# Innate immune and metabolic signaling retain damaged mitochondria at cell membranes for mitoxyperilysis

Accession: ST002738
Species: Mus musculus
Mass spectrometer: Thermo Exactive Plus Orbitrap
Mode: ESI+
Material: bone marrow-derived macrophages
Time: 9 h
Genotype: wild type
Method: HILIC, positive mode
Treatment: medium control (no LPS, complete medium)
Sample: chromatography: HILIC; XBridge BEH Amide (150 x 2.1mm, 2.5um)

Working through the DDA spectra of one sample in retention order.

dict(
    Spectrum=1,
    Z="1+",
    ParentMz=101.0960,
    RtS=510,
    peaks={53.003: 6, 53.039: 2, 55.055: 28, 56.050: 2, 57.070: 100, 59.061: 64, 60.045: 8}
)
Ion C6H13O+, likely [M+H]+ of C6H12O; structure open. Likely class: Organooxygen compounds.
Annotated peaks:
  55.055 C4H7+ loss of C2H6O
  57.070 C4H9+ loss of C2H4O
Structure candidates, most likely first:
  n-Butyl vinyl ether, C=COCCCC as [M+H]+ 9%
  2-Butoxyethanol, CCCCOCCO as [M+H-H2O]+ 4%
  1-ethenoxy-2-methylpropane, C=COCC(C)C as [M+H]+ 4%
  3-methylpentanal, CCC(C)CC=O as [M+H]+ 3%
  3,3-Dimethylbutyraldehyde, CC(C)(C)CC=O as [M+H]+ 3%
  not listed 77%

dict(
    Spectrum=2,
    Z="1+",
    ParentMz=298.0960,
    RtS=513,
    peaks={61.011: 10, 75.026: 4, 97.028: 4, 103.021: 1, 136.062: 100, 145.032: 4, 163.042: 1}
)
C11H15N5O3S, seen as [M+H]+. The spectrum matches 5'-methylthioadenosine, CSCC1OC(n2cnc3c(N)ncnc32)C(O)C1O (MSI level 2).
Annotated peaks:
  61.011 C2H5S+
  75.026 C3H7S+
  97.028 C5H5O2+
  103.021 C4H7OS+
  136.062 C5H6N5+ protonated adenine
  145.032 C6H9O2S+
  163.042 C6H11O3S+ (piece *C1OC(CSC)C(O)C1O)

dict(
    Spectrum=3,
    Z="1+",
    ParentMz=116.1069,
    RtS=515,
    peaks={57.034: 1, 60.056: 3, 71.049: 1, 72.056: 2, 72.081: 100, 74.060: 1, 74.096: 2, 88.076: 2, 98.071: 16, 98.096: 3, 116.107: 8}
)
The ion is C6H14NO+.
Annotated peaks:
  72.081 C4H10N+ loss of C2H4O
  116.107 C6H14NO+ (precursor)

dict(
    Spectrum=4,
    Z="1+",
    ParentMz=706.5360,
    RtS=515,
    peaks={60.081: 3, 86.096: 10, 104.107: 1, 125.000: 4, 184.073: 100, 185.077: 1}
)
Fragments are those of a phosphatidylcholine. Mass fits PC 30:0, C38H76NO8P, as [M+H]+.
Annotated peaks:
  86.096 C5H12N+
  125.000 C2H6O4P+
  184.073 C5H15NO4P+

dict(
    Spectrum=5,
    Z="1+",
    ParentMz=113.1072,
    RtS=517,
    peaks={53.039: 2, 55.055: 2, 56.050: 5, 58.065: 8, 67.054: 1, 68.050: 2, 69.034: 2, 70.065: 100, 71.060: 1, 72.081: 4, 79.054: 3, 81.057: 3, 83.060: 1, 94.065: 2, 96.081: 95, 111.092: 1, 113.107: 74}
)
The ion is C6H13N2+.
Annotated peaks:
  56.050 C3H6N+ loss of C3H7N
  58.065 C3H8N+ loss of C3H5N
  70.065 C4H8N+ loss of C2H5N
  72.081 C4H10N+ loss of C2H3N
  96.081 C6H10N+ loss of NH3
  113.107 C6H13N2+ (precursor)

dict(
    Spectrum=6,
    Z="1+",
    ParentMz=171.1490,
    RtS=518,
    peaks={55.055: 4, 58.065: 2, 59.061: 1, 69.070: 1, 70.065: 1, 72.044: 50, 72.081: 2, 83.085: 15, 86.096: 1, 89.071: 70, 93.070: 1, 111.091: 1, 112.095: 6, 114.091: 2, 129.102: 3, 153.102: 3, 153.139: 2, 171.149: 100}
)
Ion C9H19N2O+, likely [M+H]+ of C9H18N2O; structure open.
Annotated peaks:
  55.055 C4H7+
  72.044 C3H6NO+ loss of C6H13N
  83.085 C6H11+ loss of C3H8N2O
  89.071 C3H9N2O+ loss of C6H10
  129.102 C6H13N2O+ loss of C3H6
  171.149 C9H19N2O+ (precursor)
Structure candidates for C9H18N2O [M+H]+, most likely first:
  3-Cyclohexyl-1,1-dimethylurea, CN(C)C(=O)NC1CCCCC1 28%
  not listed 72%

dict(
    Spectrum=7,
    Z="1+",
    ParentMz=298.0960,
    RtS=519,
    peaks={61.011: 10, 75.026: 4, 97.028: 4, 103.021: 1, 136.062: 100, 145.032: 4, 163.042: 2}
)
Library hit: 5'-methylthioadenosine; C11H15N5O3S; [M+H]+; O1C(CSC)C(O)C(O)C1n1cnc2c(N)ncnc21.
Annotated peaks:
  61.011 C2H5S+
  75.026 C3H7S+
  97.028 C5H5O2+
  103.021 C4H7OS+
  136.062 C5H6N5+ protonated adenine
  145.032 C6H9O2S+
  163.042 C6H11O3S+ (piece *C1OC(CSC)C(O)C1O)

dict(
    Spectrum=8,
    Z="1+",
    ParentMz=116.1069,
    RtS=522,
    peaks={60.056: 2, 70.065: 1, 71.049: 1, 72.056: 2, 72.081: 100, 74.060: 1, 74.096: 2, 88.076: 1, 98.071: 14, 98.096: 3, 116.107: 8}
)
The ion is C6H14NO+.
Annotated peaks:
  72.081 C4H10N+ loss of C2H4O
  116.107 C6H14NO+ (precursor)

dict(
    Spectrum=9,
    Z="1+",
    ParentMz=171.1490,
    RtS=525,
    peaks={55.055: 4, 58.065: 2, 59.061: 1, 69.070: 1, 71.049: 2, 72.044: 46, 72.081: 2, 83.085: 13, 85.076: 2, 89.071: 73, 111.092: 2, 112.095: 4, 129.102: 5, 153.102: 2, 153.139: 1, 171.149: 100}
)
Ion C9H19N2O+, likely [M+H]+ of C9H18N2O; structure open.
Annotated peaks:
  55.055 C4H7+
  72.044 C3H6NO+ loss of C6H13N
  83.085 C6H11+ loss of C3H8N2O
  89.071 C3H9N2O+ loss of C6H10
  129.102 C6H13N2O+ loss of C3H6
  171.149 C9H19N2O+ (precursor)
Structure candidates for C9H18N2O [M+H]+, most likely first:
  3-Cyclohexyl-1,1-dimethylurea, CN(C)C(=O)NC1CCCCC1 28%
  not listed 72%

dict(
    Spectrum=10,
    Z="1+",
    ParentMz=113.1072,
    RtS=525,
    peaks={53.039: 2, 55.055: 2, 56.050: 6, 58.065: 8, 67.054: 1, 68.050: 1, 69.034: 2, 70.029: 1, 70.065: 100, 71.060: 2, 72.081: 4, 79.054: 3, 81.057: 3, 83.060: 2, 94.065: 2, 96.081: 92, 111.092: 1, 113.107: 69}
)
The ion is C6H13N2+.
Annotated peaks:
  56.050 C3H6N+ loss of C3H7N
  58.065 C3H8N+ loss of C3H5N
  70.065 C4H8N+ loss of C2H5N
  72.081 C4H10N+ loss of C2H3N
  96.081 C6H10N+ loss of NH3
  113.107 C6H13N2+ (precursor)

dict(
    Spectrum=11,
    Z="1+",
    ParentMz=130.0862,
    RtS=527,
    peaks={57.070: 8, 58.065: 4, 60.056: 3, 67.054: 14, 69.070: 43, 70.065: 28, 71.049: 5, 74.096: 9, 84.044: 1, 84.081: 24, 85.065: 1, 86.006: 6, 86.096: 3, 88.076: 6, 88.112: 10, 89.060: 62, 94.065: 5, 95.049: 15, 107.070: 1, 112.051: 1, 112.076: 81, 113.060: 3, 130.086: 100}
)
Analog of Mevalolactone (CC1(O)CCOC(=O)C1); mass difference -0.9840, +HN -O. Ion C6H12NO2+, neutral C6H11NO2. Treat the relationship as a lead only.
Annotated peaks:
  57.070 C4H9+ loss of C2H3NO2
  58.065 C3H8N+ loss of C3H4O2
  67.054 C5H7+ loss of CH5NO2
  69.070 C5H9+ loss of CH3NO2
  70.065 C4H8N+ loss of C2H4O2
  71.049 C4H7O+ loss of C2H5NO
  74.096 C4H12N+ loss of C2O2
  84.044 C4H6NO+ loss of C2H6O
  88.076 C4H10NO+ loss of C2H2O
  89.060 C4H9O2+ loss of C2H3N
  94.065 C6H8N+ loss of 2 H2O
  95.049 C6H7O+ loss of H2O + NH3
  112.076 C6H10NO+ loss of H2O
  113.060 C6H9O2+ loss of NH3
  130.086 C6H12NO2+ (precursor)

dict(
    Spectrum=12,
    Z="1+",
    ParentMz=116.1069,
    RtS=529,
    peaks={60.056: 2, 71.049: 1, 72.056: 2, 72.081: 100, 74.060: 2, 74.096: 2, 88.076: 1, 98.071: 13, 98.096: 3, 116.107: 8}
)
The ion is C6H14NO+.
Annotated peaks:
  72.081 C4H10N+ loss of C2H4O
  116.107 C6H14NO+ (precursor)

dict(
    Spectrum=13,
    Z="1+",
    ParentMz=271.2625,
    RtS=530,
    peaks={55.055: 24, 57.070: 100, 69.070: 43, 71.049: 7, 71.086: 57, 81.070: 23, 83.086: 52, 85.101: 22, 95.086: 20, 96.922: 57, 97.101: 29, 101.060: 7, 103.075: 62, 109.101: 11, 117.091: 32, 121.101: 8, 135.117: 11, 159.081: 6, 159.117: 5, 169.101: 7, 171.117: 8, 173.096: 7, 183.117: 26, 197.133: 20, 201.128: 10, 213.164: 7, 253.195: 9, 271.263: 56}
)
Ion C17H35O2+, likely [M+H]+ of C17H34O2; structure open.
Annotated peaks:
  55.055 C4H7+
  57.070 C4H9+
  69.070 C5H9+
  71.049 C4H7O+
  71.086 C5H11+
  81.070 C6H9+
  83.086 C6H11+
  85.101 C6H13+
  95.086 C7H11+
  97.101 C7H13+
  101.060 C5H9O2+
  103.075 C5H11O2+
  109.101 C8H13+
  117.091 C6H13O2+
  121.101 C9H13+
  135.117 C10H15+
  271.263 C17H35O2+ (precursor)
Structure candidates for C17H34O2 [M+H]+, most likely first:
  Methyl hexadecanoate, CCCCCCCCCCCCCCCC(=O)OC 18%
  not listed 82%

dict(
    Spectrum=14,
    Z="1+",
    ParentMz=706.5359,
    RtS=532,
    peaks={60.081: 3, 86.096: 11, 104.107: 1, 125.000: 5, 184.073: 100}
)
Lipid: PC 30:0 (C38H76NO8P, [M+H]+).
Annotated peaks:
  86.096 C5H12N+
  125.000 C2H6O4P+
  184.073 C5H15NO4P+

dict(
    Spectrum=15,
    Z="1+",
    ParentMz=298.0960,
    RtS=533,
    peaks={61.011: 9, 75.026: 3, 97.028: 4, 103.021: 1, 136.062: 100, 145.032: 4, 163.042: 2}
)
Putatively 5'-methylthioadenosine (C11H15N5O3S, [M+H]+): CSCC1OC(n2cnc3c(N)ncnc32)C(O)C1O.
Annotated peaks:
  61.011 C2H5S+
  75.026 C3H7S+
  97.028 C5H5O2+
  103.021 C4H7OS+
  136.062 C5H6N5+ protonated adenine
  145.032 C6H9O2S+
  163.042 C6H11O3S+ (piece *C1OC(CSC)C(O)C1O)

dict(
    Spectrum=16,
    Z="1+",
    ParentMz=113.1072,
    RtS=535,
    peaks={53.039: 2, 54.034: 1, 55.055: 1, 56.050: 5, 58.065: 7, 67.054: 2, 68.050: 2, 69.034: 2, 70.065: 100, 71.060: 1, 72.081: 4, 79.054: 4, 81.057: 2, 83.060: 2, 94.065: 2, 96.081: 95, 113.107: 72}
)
The ion is C6H13N2+.
Annotated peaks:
  56.050 C3H6N+ loss of C3H7N
  58.065 C3H8N+ loss of C3H5N
  70.065 C4H8N+ loss of C2H5N
  72.081 C4H10N+ loss of C2H3N
  96.081 C6H10N+ loss of NH3
  113.107 C6H13N2+ (precursor)

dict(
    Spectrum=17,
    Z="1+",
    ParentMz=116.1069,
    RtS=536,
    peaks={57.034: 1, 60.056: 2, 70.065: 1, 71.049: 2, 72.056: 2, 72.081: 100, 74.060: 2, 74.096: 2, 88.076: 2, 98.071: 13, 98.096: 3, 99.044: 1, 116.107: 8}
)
The ion is C6H14NO+.
Annotated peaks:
  72.081 C4H10N+ loss of C2H4O
  116.107 C6H14NO+ (precursor)

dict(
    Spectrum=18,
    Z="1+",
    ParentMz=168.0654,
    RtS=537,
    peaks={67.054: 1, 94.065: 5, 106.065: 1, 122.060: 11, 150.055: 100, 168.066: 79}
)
Ion C8H10NO3+, likely [M+H]+ of C8H9NO3; structure open.
Annotated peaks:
  94.065 C6H8N+ loss of C2H2O3
  122.060 C7H8NO+ loss of CH2O2
  150.055 C8H8NO2+ loss of H2O
  168.066 C8H10NO3+ (precursor)
Structure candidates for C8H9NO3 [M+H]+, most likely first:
  Pyridoxal, Cc1ncc(CO)c(C=O)c1O 15%
  not listed 85%

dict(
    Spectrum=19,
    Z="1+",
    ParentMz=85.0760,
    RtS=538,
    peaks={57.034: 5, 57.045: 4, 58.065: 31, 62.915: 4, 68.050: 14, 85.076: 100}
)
The ion is C4H9N2+.
Annotated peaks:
  57.045 C2H5N2+ loss of C2H4
  58.065 C3H8N+ loss of HCN
  68.050 C4H6N+ loss of NH3
  85.076 C4H9N2+ (precursor)

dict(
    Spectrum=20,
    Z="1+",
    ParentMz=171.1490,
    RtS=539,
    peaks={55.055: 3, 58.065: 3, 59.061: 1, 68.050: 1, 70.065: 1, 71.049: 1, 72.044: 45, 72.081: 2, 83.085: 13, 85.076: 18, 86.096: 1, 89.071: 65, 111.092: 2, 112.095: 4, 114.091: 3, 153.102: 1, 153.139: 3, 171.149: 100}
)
Ion C9H19N2O+, likely [M+H]+ of C9H18N2O; structure open.
Annotated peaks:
  55.055 C4H7+
  58.065 C3H8N+
  72.044 C3H6NO+ loss of C6H13N
  83.085 C6H11+ loss of C3H8N2O
  85.076 C4H9N2+ loss of C5H10O
  89.071 C3H9N2O+ loss of C6H10
  114.091 C6H12NO+ loss of C3H7N
  171.149 C9H19N2O+ (precursor)
Structure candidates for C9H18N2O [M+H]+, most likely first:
  3-Cyclohexyl-1,1-dimethylurea, CN(C)C(=O)NC1CCCCC1 28%
  not listed 72%

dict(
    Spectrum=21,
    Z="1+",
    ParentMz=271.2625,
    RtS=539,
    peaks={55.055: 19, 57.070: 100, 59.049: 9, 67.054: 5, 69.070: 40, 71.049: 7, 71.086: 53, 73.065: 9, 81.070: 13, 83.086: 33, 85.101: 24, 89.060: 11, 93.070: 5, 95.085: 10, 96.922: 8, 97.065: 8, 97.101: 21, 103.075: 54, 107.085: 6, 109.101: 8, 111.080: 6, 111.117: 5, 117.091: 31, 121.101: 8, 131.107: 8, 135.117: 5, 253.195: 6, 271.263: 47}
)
Ion C17H35O2+, likely [M+H]+ of C17H34O2; structure open.
Annotated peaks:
  55.055 C4H7+
  57.070 C4H9+
  59.049 C3H7O+
  67.054 C5H7+
  69.070 C5H9+
  71.049 C4H7O+
  71.086 C5H11+
  73.065 C4H9O+
  81.070 C6H9+
  83.086 C6H11+
  85.101 C6H13+
  93.070 C7H9+
  95.085 C7H11+
  97.065 C6H9O+
  97.101 C7H13+
  103.075 C5H11O2+
  107.085 C8H11+
  109.101 C8H13+
  111.080 C7H11O+
  111.117 C8H15+
  117.091 C6H13O2+
  121.101 C9H13+
  131.107 C7H15O2+
  135.117 C10H15+
  271.263 C17H35O2+ (precursor)
Structure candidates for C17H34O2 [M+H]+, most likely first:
  Methyl hexadecanoate, CCCCCCCCCCCCCCCC(=O)OC 19%
  not listed 81%

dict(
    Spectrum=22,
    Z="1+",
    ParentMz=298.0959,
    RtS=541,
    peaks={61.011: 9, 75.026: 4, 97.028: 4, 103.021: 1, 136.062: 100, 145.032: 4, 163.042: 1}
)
Neutral formula C11H15N5O3S ([M+H]+); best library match 5'-methylthioadenosine, SMILES CSCC1OC(n2cnc3c(N)ncnc32)C(O)C1O.
Annotated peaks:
  61.011 C2H5S+
  75.026 C3H7S+
  97.028 C5H5O2+
  103.021 C4H7OS+
  136.062 C5H6N5+ protonated adenine
  145.032 C6H9O2S+
  163.042 C6H11O3S+ (piece *C1OC(CSC)C(O)C1O)
